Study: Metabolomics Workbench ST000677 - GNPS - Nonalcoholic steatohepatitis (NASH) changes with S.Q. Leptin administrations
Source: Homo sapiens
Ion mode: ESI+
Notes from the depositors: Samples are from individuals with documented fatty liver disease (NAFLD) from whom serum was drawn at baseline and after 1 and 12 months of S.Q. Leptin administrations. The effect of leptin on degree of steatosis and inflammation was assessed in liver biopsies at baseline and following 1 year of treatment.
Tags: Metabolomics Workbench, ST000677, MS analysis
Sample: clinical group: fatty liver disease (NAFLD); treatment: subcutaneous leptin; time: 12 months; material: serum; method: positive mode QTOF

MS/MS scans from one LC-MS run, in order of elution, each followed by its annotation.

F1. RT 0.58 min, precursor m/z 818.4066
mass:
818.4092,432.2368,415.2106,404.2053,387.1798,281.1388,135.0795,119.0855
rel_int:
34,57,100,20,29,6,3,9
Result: Unassigned.

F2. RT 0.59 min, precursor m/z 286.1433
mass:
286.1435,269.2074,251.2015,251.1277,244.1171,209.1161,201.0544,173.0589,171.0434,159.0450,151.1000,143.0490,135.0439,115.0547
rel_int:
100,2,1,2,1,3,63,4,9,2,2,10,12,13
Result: [M+H]+ of Piperine (C17H19NO3); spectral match. O=C(C=CC=Cc1ccc2c(c1)OCO2)N1CCCCC1 A positional isomer or stereoisomer could give the same spectrum.
Fragment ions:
  115.0547 C9H7+
  135.0439 C8H7O2+
  143.0490 C10H7O+
  159.0450 C10H7O2+
  171.0434 C11H7O2+
  173.0589 C11H9O2+ (piece *C=CC=Cc1ccc2c(c1)OCO2)
  201.0544 C12H9O3+ (piece *C(=O)C=CC=Cc1ccc2c(c1)OCO2)
  286.1435 C17H20NO3+ precursor

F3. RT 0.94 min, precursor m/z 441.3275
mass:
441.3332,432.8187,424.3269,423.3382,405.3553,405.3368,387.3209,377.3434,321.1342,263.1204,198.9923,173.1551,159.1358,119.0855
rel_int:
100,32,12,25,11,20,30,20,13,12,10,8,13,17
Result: No annotation.
